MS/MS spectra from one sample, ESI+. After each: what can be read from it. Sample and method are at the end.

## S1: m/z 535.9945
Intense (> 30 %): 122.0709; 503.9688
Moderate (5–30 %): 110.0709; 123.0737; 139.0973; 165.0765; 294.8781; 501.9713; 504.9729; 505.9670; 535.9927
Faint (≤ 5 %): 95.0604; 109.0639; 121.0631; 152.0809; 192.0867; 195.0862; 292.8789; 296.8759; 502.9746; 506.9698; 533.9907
Fragments: 503.9688 C18H6BrF3N7O3+, 501.9713 C18H7BrF2N7O4+. The ion is best explained as C19H10BrF3N7O4+. RT = 314 s

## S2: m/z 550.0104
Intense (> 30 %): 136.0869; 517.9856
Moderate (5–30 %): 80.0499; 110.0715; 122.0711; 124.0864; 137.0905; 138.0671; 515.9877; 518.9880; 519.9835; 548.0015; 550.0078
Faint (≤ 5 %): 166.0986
Main product ions: 517.9856 C19H8BrF3N7O3+, 515.9877 C19H9BrF2N7O4+, 122.0711 C6H8N3+, 110.0715 C5H8N3+. Level 4: C20H12BrF3N7O4+. RT = 335 s

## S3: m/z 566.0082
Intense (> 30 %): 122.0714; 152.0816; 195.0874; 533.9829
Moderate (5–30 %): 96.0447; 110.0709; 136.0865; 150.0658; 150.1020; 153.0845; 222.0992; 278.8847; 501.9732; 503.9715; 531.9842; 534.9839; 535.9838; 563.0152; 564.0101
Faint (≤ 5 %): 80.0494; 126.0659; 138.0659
Fragments: 533.9829 C18H10BrFN7O7+, 531.9842 C18H11BrN7O8+, 503.9715 C17H8BrFN7O6+, 152.0816 C7H10N3O+, 122.0714 C6H8N3+, 110.0709 C5H8N3+. Ion C19H14BrFN7O8+; neutral C19H13BrFN7O8, RDBE 16; structure open. RT = 352 s

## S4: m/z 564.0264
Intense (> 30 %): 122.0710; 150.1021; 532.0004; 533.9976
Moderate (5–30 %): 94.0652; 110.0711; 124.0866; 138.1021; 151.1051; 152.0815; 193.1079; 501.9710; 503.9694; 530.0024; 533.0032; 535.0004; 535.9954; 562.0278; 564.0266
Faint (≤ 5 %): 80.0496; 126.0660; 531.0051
Formula only (level 4): ion C21H14BrF3N7O4+; adduct uncertain. RT = 358 s

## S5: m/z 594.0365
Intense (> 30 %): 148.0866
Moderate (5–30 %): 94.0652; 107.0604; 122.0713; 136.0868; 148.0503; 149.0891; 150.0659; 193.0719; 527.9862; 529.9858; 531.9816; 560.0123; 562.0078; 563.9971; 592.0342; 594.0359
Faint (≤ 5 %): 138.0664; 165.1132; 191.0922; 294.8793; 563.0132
Main product ions: 562.0078 C21H12BrF3N7O4+, 529.9858 C20H8BrF3N7O3+, 150.0659 C7H8N3O+, 148.0866 C8H10N3+, 136.0868 C7H10N3+, 122.0713 C6H8N3+. The ion is best explained as C22H16BrF3N7O5+. RT = 363 s

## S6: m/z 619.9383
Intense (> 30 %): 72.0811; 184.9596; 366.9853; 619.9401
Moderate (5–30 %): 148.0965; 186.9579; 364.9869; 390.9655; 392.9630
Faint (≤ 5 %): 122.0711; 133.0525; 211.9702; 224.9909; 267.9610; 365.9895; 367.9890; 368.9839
Assigned ions: 364.9869 C12H19Br2N2O+, 184.9596 C7H6BrO+, 148.0965 C6H14NO3+, 72.0811 C4H10N+. C21H25Br3N3O4+; most likely C21H24Br3N3O4 as [M+H]+. No structure assigned. Class: Phenol ethers. RT = 385 s.
Candidates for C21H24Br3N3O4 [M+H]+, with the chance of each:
CNCCCOc1c(Br)cc(CCNC(=O)C(Cc2ccc(O)c(Br)c2)=NO)cc1Br 45%
NCCCCOc1c(Br)cc(CCNC(=O)C(Cc2ccc(O)c(Br)c2)=NO)cc1Br (in silico) 6%
none of these 49%

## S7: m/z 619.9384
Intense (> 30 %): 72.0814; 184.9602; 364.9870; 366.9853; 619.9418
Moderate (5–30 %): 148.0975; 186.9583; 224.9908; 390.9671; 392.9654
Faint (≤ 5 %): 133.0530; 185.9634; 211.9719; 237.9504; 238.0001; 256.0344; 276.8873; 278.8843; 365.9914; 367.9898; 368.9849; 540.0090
Assigned ions: 364.9870 C12H19Br2N2O+, 72.0814 C4H10N+. C21H25Br3N3O4+; most likely C21H24Br3N3O4 as [M+H]+. No structure assigned. Class: Phenol ethers. RT = 386 s.
Candidates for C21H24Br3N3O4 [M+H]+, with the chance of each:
CNCCCOc1c(Br)cc(CCNC(=O)C(Cc2ccc(O)c(Br)c2)=NO)cc1Br 45%
NCCCCOc1c(Br)cc(CCNC(=O)C(Cc2ccc(O)c(Br)c2)=NO)cc1Br (in silico) 6%
none of these 49%

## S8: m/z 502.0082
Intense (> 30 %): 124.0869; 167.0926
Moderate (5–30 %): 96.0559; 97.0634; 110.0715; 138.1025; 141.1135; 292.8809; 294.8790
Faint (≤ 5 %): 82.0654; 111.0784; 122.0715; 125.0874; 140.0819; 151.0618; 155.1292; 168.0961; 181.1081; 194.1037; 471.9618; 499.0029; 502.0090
Assigned ions: 167.0926 C7H11N4O+, 124.0869 C6H10N3+. C17H22Br2N5O3+; most likely C17H21Br2N5O3 as [M+H]+. No structure assigned. RT = 404 s

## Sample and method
Organism or sample type: Verongula (sponge)
Extract: dichloromethane-methanol (1:1)
Setting: Florida Keys
Method: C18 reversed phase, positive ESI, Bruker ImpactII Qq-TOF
Material: frozen sponge tissue
Study: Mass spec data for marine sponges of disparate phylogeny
